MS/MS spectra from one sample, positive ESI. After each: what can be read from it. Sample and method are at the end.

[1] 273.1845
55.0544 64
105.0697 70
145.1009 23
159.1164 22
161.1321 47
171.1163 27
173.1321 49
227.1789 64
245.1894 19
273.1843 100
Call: The ion is C18H25O2+. Estimated probability 1.00. Observed at 6.0 min.
Peaks:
  m/z 273.1843 precursor
  m/z 245.1894 C17H25O+ loss of CO
  m/z 227.1789 C17H23+ loss of CH2O2
  m/z 173.1321 C13H17+
  m/z 171.1163 C13H15+
  m/z 161.1321 C12H17+
  m/z 159.1164 C12H15+
  m/z 145.1009 C11H13+
  m/z 105.0697 C8H9+
  m/z 55.0544 C4H7+

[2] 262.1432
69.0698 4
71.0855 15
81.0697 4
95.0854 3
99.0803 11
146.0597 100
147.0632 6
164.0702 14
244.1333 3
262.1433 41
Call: The ion is C15H20NO3+. Estimated probability 1.00. Observed at 5.8 min.
Peaks:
  m/z 262.1433 precursor
  m/z 164.0702 C9H10NO2+ loss of C6H10O
  m/z 146.0597 C9H8NO+
  m/z 99.0803 C6H11O+
  m/z 81.0697 C6H9+
  m/z 71.0855 C5H11+

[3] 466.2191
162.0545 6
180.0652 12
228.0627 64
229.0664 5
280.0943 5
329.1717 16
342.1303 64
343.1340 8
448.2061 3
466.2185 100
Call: The ion is C25H33NNaO6+. Another ion of the same compound would help confirm this. Estimated probability 0.91. Observed at 6.1 min.
Peaks:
  m/z 466.2185 precursor
  m/z 342.1303 C17H21NNaO5+
  m/z 329.1717 C18H26NaO4+
  m/z 280.0943 C15H15NNaO3+
  m/z 228.0627 C11H11NNaO3+
  m/z 180.0652 C9H10NO3+
  m/z 162.0545 C9H8NO2+

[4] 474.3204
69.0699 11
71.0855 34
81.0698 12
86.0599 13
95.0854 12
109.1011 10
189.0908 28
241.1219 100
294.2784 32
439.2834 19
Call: Ion formula probably C28H44NO5+. Estimated probability 0.89. Observed at 5.6 min.
Peaks:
  m/z 439.2834 C28H39O4+ loss of H2O + NH3
  m/z 294.2784 C19H36NO+
  m/z 241.1219 C16H17O2+
  m/z 189.0908 C12H13O2+
  m/z 109.1011 C8H13+
  m/z 95.0854 C7H11+
  m/z 86.0599 C4H8NO+
  m/z 81.0698 C6H9+
  m/z 71.0855 C5H11+
  m/z 69.0699 C5H9+

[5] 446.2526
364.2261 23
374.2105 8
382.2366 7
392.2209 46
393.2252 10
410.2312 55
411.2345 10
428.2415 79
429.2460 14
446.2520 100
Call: The ion is C25H36NO6+. Estimated probability 0.97. Observed at 5.7 min.
Peaks:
  m/z 446.2520 precursor
  m/z 428.2415 C25H34NO5+ loss of H2O
  m/z 410.2312 C25H32NO4+ loss of 2 H2O
  m/z 392.2209 C25H30NO3+ loss of 3 H2O
  m/z 382.2366 C24H32NO3+ loss of CH2O2 + H2O
  m/z 374.2105 C25H28NO2+ loss of H8O4
  m/z 364.2261 C24H30NO2+ loss of CH6O4

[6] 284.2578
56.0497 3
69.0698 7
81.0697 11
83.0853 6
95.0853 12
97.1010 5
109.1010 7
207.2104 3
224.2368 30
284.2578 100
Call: C17H34NO2+; most likely C17H33NO2 as [M+H]+. No structure assigned. Estimated probability 0.80. Observed at 5.8 min.
Peaks:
  m/z 284.2578 precursor
  m/z 224.2368 C15H30N+ loss of C2H4O2
  m/z 207.2104 C15H27+ loss of C2H7NO2
  m/z 109.1010 C8H13+
  m/z 97.1010 C7H13+
  m/z 95.0853 C7H11+
  m/z 83.0853 C6H11+
  m/z 81.0697 C6H9+
  m/z 69.0698 C5H9+
  m/z 56.0497 C3H6N+

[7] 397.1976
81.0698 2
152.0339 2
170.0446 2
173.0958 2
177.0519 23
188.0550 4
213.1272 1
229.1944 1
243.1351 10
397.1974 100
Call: C22H30NaO5+; most likely C22H30O5 as [M+Na]+. No structure assigned. Estimated probability 0.92. Observed at 5.5 min.
Peaks:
  m/z 397.1974 precursor
  m/z 243.1351 C14H20NaO2+
  m/z 229.1944 C17H25+
  m/z 213.1272 C15H17O+
  m/z 177.0519 C8H10NaO3+
  m/z 173.0958 C12H13O+
  m/z 81.0698 C6H9+

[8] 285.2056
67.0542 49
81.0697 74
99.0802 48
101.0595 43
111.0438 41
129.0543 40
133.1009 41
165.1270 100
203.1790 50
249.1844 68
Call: The ion is C16H29O4+. Estimated probability 0.98. Observed at 5.3 min.
Peaks:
  m/z 249.1844 C16H25O2+ loss of 2 H2O
  m/z 203.1790 C15H23+ loss of CH6O4
  m/z 165.1270 C11H17O+
  m/z 129.0543 C6H9O3+
  m/z 111.0438 C6H7O2+
  m/z 101.0595 C5H9O2+
  m/z 99.0802 C6H11O+
  m/z 81.0697 C6H9+
  m/z 67.0542 C5H7+

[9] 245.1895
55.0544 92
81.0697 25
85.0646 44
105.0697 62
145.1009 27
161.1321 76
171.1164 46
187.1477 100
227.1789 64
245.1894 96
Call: The ion is C17H25O+. Estimated probability 1.00. Observed at 6.0 min.
Peaks:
  m/z 245.1894 precursor
  m/z 227.1789 C17H23+ loss of H2O
  m/z 187.1477 C14H19+ loss of C3H6O
  m/z 171.1164 C13H15+ loss of C4H10O
  m/z 161.1321 C12H17+ loss of C5H8O
  m/z 145.1009 C11H13+
  m/z 105.0697 C8H9+
  m/z 85.0646 C5H9O+
  m/z 81.0697 C6H9+
  m/z 55.0544 C4H7+

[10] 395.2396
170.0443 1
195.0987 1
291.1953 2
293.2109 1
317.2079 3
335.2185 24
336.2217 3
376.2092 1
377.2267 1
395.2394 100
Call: C20H36NaO6+; most likely C20H36O6 as [M+Na]+. No structure assigned. Likely class: Fatty Acyls. Estimated probability 0.97. Observed at 5.2 min.
Peaks:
  m/z 395.2394 precursor
  m/z 335.2185 C18H32NaO4+ loss of C2H4O2
  m/z 317.2079 C18H30NaO3+ loss of C2H6O3
  m/z 291.1953 C18H27O3+

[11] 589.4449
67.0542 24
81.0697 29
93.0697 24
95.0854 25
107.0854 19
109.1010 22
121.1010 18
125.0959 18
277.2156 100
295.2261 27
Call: The ion is C36H61O6+. Estimated probability 0.99. Observed at 5.8 min.
Peaks:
  m/z 295.2261 C18H31O3+
  m/z 277.2156 C18H29O2+
  m/z 125.0959 C8H13O+
  m/z 109.1010 C8H13+
  m/z 107.0854 C8H11+
  m/z 95.0854 C7H11+
  m/z 93.0697 C7H9+
  m/z 81.0697 C6H9+
  m/z 67.0542 C5H7+

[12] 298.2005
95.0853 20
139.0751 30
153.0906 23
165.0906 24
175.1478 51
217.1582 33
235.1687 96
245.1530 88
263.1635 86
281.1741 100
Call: Level 3: related to the [M+NH4]+ ion of Ambrosic acid, C=C(C(=O)O)C1CC2(C)C(=O)CCC23OC1CC3C, with +CH4 (+16.0313 Da). Formula C16H24O4, [M+NH4]+. The formula is firmer than the structure. Observed at 5.1 min.
Peaks:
  m/z 281.1741 C16H25O4+ loss of NH3
  m/z 263.1635 C16H23O3+ loss of H2O + NH3
  m/z 245.1530 C16H21O2+ loss of 2 H2O + NH3
  m/z 235.1687 C15H23O2+ loss of CH5NO2
  m/z 217.1582 C15H21O+ loss of CH7NO3
  m/z 175.1478 C13H19+

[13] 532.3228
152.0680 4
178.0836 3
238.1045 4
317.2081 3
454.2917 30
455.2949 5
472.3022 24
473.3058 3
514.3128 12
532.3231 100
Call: C28H47NNaO7+; most likely C28H47NO7 as [M+Na]+. No structure assigned. Estimated probability 0.96. Observed at 5.9 min.
Peaks:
  m/z 532.3231 precursor
  m/z 514.3128 C28H45NNaO6+ loss of H2O
  m/z 472.3022 C26H43NNaO5+ loss of C2H4O2
  m/z 454.2917 C26H41NNaO4+ loss of C2H6O3
  m/z 317.2081 C18H30NaO3+
  m/z 238.1045 C10H17NNaO4+
  m/z 178.0836 C8H13NNaO2+
  m/z 152.0680 C6H11NNaO2+

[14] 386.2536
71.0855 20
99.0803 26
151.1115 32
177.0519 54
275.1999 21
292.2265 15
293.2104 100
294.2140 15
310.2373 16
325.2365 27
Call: C20H36NO6+; most likely C20H35NO6 as [M+H]+. No structure assigned. Estimated probability 0.93. Observed at 5.9 min.
Peaks:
  m/z 325.2365 C19H33O4+ loss of CH3NO2
  m/z 310.2373 C18H32NO3+ loss of C2H4O3
  m/z 293.2104 C18H29O3+ loss of C2H7NO3
  m/z 292.2265 C18H30NO2+ loss of C2H6O4
  m/z 275.1999 C18H27O2+
  m/z 151.1115 C10H15O+
  m/z 99.0803 C6H11O+
  m/z 71.0855 C5H11+

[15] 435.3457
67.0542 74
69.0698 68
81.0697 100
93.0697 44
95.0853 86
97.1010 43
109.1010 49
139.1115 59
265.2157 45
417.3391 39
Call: The ion is C27H47O4+. Estimated probability 0.97. Observed at 6.0 min.
Peaks:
  m/z 265.2157 C17H29O2+
  m/z 139.1115 C9H15O+
  m/z 109.1010 C8H13+
  m/z 97.1010 C7H13+
  m/z 95.0853 C7H11+
  m/z 93.0697 C7H9+
  m/z 81.0697 C6H9+
  m/z 69.0698 C5H9+
  m/z 67.0542 C5H7+

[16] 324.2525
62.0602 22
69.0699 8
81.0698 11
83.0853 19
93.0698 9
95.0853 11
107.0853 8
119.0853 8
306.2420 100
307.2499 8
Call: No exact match. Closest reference: rosiptor, C=C1CCC2C(CN)C(C3(C)CCC(O)CC3CO)CCC12C ([M+H]+ 322.2741), shifted by +1.9793 (+O -CH2). Ion C19H34NO3+, neutral C19H33NO3. Treat the relationship as a lead only. Observed at 6.1 min.
Peaks:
  m/z 306.2420 C19H32NO2+ loss of H2O
  m/z 119.0853 C9H11+
  m/z 107.0853 C8H11+
  m/z 95.0853 C7H11+
  m/z 93.0698 C7H9+
  m/z 83.0853 C6H11+
  m/z 81.0698 C6H9+
  m/z 69.0699 C5H9+

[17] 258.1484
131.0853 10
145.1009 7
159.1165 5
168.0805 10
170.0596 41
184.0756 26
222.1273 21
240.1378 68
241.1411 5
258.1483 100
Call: Level 4: C16H20NO2+. Observed at 6.0 min.
Peaks:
  m/z 258.1483 precursor
  m/z 240.1378 C16H18NO+ loss of H2O
  m/z 222.1273 C16H16N+ loss of 2 H2O
  m/z 184.0756 C12H10NO+ loss of C4H10O
  m/z 170.0596 C11H8NO+ loss of C5H12O
  m/z 168.0805 C12H10N+ loss of C4H10O2
  m/z 159.1165 C12H15+ loss of C4H5NO2
  m/z 145.1009 C11H13+
  m/z 131.0853 C10H11+

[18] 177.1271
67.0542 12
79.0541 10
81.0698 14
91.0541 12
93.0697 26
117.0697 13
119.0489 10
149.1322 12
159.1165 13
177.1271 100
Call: The ion is C12H17O+. Estimated probability 1.00. Observed at 5.5 min.
Peaks:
  m/z 177.1271 precursor
  m/z 159.1165 C12H15+ loss of H2O
  m/z 149.1322 C11H17+ loss of CO
  m/z 119.0489 C8H7O+ loss of C4H10
  m/z 117.0697 C9H9+ loss of C3H8O
  m/z 93.0697 C7H9+ loss of C5H8O
  m/z 91.0541 C7H7+ loss of C5H10O
  m/z 81.0698 C6H9+ loss of C6H8O
  m/z 79.0541 C6H7+ loss of C6H10O
  m/z 67.0542 C5H7+

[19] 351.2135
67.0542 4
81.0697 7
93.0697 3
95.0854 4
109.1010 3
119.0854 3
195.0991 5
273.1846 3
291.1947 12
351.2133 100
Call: C18H32NaO5+; most likely C18H32O5 as [M+Na]+. No structure assigned. Likely class: Fatty Acyls. Estimated probability 0.93. Observed at 5.4 min.
Peaks:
  m/z 351.2133 precursor
  m/z 291.1947 C18H27O3+ loss of H5NaO2
  m/z 273.1846 C18H25O2+ loss of H7NaO3
  m/z 195.0991 C9H16NaO3+
  m/z 119.0854 C9H11+
  m/z 109.1010 C8H13+
  m/z 95.0854 C7H11+
  m/z 93.0697 C7H9+
  m/z 81.0697 C6H9+
  m/z 67.0542 C5H7+

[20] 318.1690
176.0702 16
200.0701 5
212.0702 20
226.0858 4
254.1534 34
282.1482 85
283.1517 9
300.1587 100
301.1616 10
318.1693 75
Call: The ion is C18H24NO4+. Estimated probability 1.00. Observed at 5.4 min.
Peaks:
  m/z 318.1693 precursor
  m/z 300.1587 C18H22NO3+ loss of H2O
  m/z 282.1482 C18H20NO2+ loss of 2 H2O
  m/z 254.1534 C17H20NO+ loss of CH2O2 + H2O
  m/z 200.0701 C12H10NO2+
  m/z 176.0702 C10H10NO2+

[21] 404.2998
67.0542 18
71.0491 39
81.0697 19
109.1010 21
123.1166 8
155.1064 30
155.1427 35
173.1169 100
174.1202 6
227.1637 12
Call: C21H42NO6+; most likely C21H38O6 as [M+NH4]+. No structure assigned. Estimated probability 0.93. Observed at 6.1 min.
Peaks:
  m/z 227.1637 C13H23O3+
  m/z 173.1169 C9H17O3+
  m/z 155.1427 C10H19O+
  m/z 155.1064 C9H15O2+
  m/z 123.1166 C9H15+
  m/z 109.1010 C8H13+
  m/z 81.0697 C6H9+
  m/z 71.0491 C4H7O+
  m/z 67.0542 C5H7+

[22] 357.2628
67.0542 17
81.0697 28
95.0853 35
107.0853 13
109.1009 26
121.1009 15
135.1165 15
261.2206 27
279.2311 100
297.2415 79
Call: The ion is C20H37O5+. Estimated probability 1.00. Observed at 5.4 min.
Peaks:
  m/z 297.2415 C18H33O3+ loss of C2H4O2
  m/z 279.2311 C18H31O2+ loss of C2H6O3
  m/z 261.2206 C18H29O+ loss of C2H8O4
  m/z 135.1165 C10H15+
  m/z 109.1009 C8H13+
  m/z 107.0853 C8H11+
  m/z 95.0853 C7H11+
  m/z 81.0697 C6H9+
  m/z 67.0542 C5H7+

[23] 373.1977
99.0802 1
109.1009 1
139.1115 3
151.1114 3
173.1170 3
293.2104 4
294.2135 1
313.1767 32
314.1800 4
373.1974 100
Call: C20H30NaO5+; most likely C20H30O5 as [M+Na]+. No structure assigned. Estimated probability 0.95. Observed at 5.7 min.
Peaks:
  m/z 373.1974 precursor
  m/z 313.1767 C18H26NaO3+ loss of C2H4O2
  m/z 293.2104 C18H29O3+ loss of C2HNaO2
  m/z 173.1170 C9H17O3+
  m/z 151.1114 C10H15O+
  m/z 139.1115 C9H15O+
  m/z 109.1009 C8H13+
Candidates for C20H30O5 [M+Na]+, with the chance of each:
  CCC=CCC1C(=O)C=CC1(CCCCCCCC(=O)O)OC(C)=O: 0.08
  CCC=CCC1=C(CCCCC(CCC(=O)O)OC(C)=O)CCC1=O: 0.05
  other: 0.87

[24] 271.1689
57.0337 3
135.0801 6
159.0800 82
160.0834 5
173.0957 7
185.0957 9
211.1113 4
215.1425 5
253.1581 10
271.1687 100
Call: The ion is C18H23O2+. Estimated probability 1.00. Observed at 5.4 min.
Peaks:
  m/z 271.1687 precursor
  m/z 253.1581 C18H21O+ loss of H2O
  m/z 215.1425 C15H19O+ loss of C3H4O
  m/z 211.1113 C15H15O+ loss of C3H8O
  m/z 185.0957 C13H13O+ loss of C5H10O
  m/z 173.0957 C12H13O+ loss of C6H10O
  m/z 159.0800 C11H11O+
  m/z 135.0801 C9H11O+
  m/z 57.0337 C3H5O+

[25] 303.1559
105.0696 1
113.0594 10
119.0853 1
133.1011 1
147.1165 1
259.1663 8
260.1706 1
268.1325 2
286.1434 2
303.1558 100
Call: C16H24NaO4+; most likely C16H24O4 as [M+Na]+. No structure assigned. Estimated probability 0.96. Observed at 5.1 min.
Peaks:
  m/z 303.1558 precursor
  m/z 259.1663 C15H24NaO2+ loss of CO2
  m/z 147.1165 C11H15+
  m/z 119.0853 C9H11+
  m/z 113.0594 C6H9O2+
  m/z 105.0696 C8H9+

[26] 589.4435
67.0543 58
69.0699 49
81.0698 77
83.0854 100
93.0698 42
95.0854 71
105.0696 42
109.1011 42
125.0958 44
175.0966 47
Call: The ion is C36H61O6+. Estimated probability 0.95. Observed at 5.1 min.
Peaks:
  m/z 175.0966 C8H15O4+
  m/z 125.0958 C8H13O+
  m/z 109.1011 C8H13+
  m/z 105.0696 C8H9+
  m/z 95.0854 C7H11+
  m/z 93.0698 C7H9+
  m/z 83.0854 C6H11+
  m/z 81.0698 C6H9+
  m/z 69.0699 C5H9+
  m/z 67.0543 C5H7+

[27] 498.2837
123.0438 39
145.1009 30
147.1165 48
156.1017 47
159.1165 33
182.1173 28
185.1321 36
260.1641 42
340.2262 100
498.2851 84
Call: The ion is C29H40NO6+. Estimated probability 0.98. Observed at 6.0 min.
Peaks:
  m/z 498.2851 precursor
  m/z 340.2262 C22H30NO2+
  m/z 260.1641 C16H22NO2+
  m/z 185.1321 C14H17+
  m/z 182.1173 C10H16NO2+
  m/z 159.1165 C12H15+
  m/z 156.1017 C8H14NO2+
  m/z 147.1165 C11H15+
  m/z 145.1009 C11H13+
  m/z 123.0438 C7H7O2+

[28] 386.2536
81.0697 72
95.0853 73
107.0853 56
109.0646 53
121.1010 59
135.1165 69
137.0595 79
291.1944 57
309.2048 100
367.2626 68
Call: C20H36NO6+; most likely C20H32O6 as [M+NH4]+. No structure assigned. Estimated probability 0.96. Observed at 5.0 min.
Peaks:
  m/z 309.2048 C18H29O4+ loss of C2H7NO2
  m/z 291.1944 C18H27O3+ loss of C2H9NO3
  m/z 137.0595 C8H9O2+
  m/z 135.1165 C10H15+
  m/z 109.0646 C7H9O+
  m/z 107.0853 C8H11+
  m/z 95.0853 C7H11+
  m/z 81.0697 C6H9+

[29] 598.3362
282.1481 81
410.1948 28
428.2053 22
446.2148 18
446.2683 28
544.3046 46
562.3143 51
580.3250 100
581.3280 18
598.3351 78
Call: Ion formula probably C34H48NO8+. Estimated probability 0.85. Observed at 6.0 min.
Peaks:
  m/z 598.3351 precursor
  m/z 580.3250 C34H46NO7+ loss of H2O
  m/z 562.3143 C34H44NO6+ loss of 2 H2O
  m/z 544.3046 C34H42NO5+ loss of 3 H2O
  m/z 446.2683 C29H36NO3+
  m/z 428.2053 C24H30NO6+
  m/z 410.1948 C24H28NO5+
  m/z 282.1481 C18H20NO2+

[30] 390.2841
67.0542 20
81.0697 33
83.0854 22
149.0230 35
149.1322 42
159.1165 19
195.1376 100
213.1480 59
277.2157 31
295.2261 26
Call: C20H40NO6+; most likely C20H36O6 as [M+NH4]+. No structure assigned. Estimated probability 0.98. Observed at 5.3 min.
Peaks:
  m/z 295.2261 C18H31O3+ loss of C2H9NO3
  m/z 277.2157 C18H29O2+
  m/z 213.1480 C12H21O3+
  m/z 195.1376 C12H19O2+
  m/z 159.1165 C12H15+
  m/z 149.1322 C11H17+
  m/z 149.0230 C8H5O3+
  m/z 83.0854 C6H11+
  m/z 81.0697 C6H9+
  m/z 67.0542 C5H7+

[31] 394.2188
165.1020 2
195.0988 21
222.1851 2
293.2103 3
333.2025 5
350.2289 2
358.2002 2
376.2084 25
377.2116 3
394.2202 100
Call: C19H33NNaO6+; most likely C19H33NO6 as [M+Na]+. No structure assigned. Estimated probability 0.91. Observed at 5.0 min.
Peaks:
  m/z 394.2202 precursor
  m/z 376.2084 C19H31NNaO5+ loss of H2O
  m/z 350.2289 C18H33NNaO4+ loss of CO2
  m/z 333.2025 C18H30NaO4+ loss of CH3NO2
  m/z 293.2103 C18H29O3+
  m/z 222.1851 C14H24NO+
  m/z 195.0988 C9H16NaO3+

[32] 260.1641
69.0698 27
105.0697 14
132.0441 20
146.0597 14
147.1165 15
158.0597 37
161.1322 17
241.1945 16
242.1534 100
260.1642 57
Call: The ion is C16H22NO2+. Estimated probability 1.00. Observed at 5.9 min.
Peaks:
  m/z 260.1642 precursor
  m/z 242.1534 C16H20NO+ loss of H2O
  m/z 161.1322 C12H17+ loss of C4H5NO2
  m/z 158.0597 C10H8NO+
  m/z 147.1165 C11H15+
  m/z 146.0597 C9H8NO+
  m/z 132.0441 C8H6NO+
  m/z 105.0697 C8H9+
  m/z 69.0698 C5H9+

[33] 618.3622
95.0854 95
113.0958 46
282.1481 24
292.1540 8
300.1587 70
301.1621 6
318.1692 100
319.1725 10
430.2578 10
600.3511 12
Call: Ion formula probably C34H52NO9+. Estimated probability 0.71. Observed at 5.9 min.
Peaks:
  m/z 600.3511 C34H50NO8+ loss of H2O
  m/z 430.2578 C25H36NO5+
  m/z 318.1692 C18H24NO4+
  m/z 300.1587 C18H22NO3+
  m/z 292.1540 C16H22NO4+
  m/z 282.1481 C18H20NO2+
  m/z 113.0958 C7H13O+
  m/z 95.0854 C7H11+

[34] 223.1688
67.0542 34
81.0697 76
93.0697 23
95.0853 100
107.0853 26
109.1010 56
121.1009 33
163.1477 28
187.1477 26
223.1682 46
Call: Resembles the [M+H]+ spectrum of FA 18:3 (m/z 279.2319); the precursor differs by -C4H8. That gives C14H22O2 ([M+H]+). Reads as C4H8 fewer (shorter chain). The formula is firmer than the structure. Observed at 5.0 min.
Peaks:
  m/z 223.1682 precursor
  m/z 187.1477 C14H19+ loss of 2 H2O
  m/z 163.1477 C12H19+ loss of C2H4O2
  m/z 109.1010 C8H13+
  m/z 107.0853 C8H11+
  m/z 95.0853 C7H11+
  m/z 93.0697 C7H9+
  m/z 81.0697 C6H9+
  m/z 67.0542 C5H7+

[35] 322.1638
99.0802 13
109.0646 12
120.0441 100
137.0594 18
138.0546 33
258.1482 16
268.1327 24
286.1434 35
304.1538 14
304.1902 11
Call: C17H24NO5+; most likely C17H23NO5 as [M+H]+. No structure assigned. Likely class: Benzene and substituted derivatives. Estimated probability 0.86. Observed at 5.1 min.
Peaks:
  m/z 304.1538 C17H22NO4+ loss of H2O
  m/z 286.1434 C17H20NO3+ loss of 2 H2O
  m/z 268.1327 C17H18NO2+ loss of 3 H2O
  m/z 258.1482 C16H20NO2+ loss of CH2O2 + H2O
  m/z 138.0546 C7H8NO2+
  m/z 137.0594 C8H9O2+
  m/z 120.0441 C7H6NO+
  m/z 109.0646 C7H9O+
  m/z 99.0802 C6H11O+
Candidates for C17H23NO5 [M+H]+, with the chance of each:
  O=C(O)CCCCCCCCC(=O)Nc1ccccc1C(=O)O (in silico): 0.15
  other: 0.85

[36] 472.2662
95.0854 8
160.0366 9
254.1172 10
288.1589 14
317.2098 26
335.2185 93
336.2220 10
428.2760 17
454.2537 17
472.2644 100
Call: C25H39NNaO6+; most likely C25H39NO6 as [M+Na]+. No structure assigned. Estimated probability 0.95. Observed at 5.8 min.
Peaks:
  m/z 472.2644 precursor
  m/z 428.2760 C24H39NNaO4+ loss of CO2
  m/z 335.2185 C18H32NaO4+
  m/z 317.2098 C20H29O3+
  m/z 288.1589 C17H22NO3+
  m/z 254.1172 C16H16NO2+
  m/z 160.0366 C7H7NNaO2+
  m/z 95.0854 C7H11+

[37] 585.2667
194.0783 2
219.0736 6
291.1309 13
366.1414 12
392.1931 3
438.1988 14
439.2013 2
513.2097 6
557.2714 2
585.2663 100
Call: C31H38N4NaO6+; most likely C31H38N4O6 as [M+Na]+. No structure assigned. Estimated probability 0.97. Observed at 5.7 min.
Peaks:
  m/z 585.2663 precursor
  m/z 557.2714 C30H38N4NaO5+ loss of CO
  m/z 513.2097 C27H30N4NaO5+ loss of C4H8O
  m/z 438.1988 C22H29N3NaO5+
  m/z 392.1931 C21H27N3NaO3+
  m/z 366.1414 C18H21N3NaO4+
  m/z 291.1309 C13H20N2NaO4+
  m/z 219.0736 C9H12N2NaO3+
  m/z 194.0783 C8H13NNaO3+

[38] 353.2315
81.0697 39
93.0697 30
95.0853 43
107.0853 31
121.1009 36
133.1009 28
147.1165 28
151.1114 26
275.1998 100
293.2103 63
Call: The ion is C20H33O5+. Estimated probability 1.00. Observed at 6.0 min.
Peaks:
  m/z 293.2103 C18H29O3+ loss of C2H4O2
  m/z 275.1998 C18H27O2+ loss of C2H6O3
  m/z 151.1114 C10H15O+
  m/z 147.1165 C11H15+
  m/z 107.0853 C8H11+
  m/z 95.0853 C7H11+
  m/z 93.0697 C7H9+
  m/z 81.0697 C6H9+

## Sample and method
Organism or sample type: Alternaria
Instrument: Q Exactive
This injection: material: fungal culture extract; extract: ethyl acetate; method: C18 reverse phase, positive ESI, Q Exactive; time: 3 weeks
Study: Chemical and Genetic Fungal Diversity
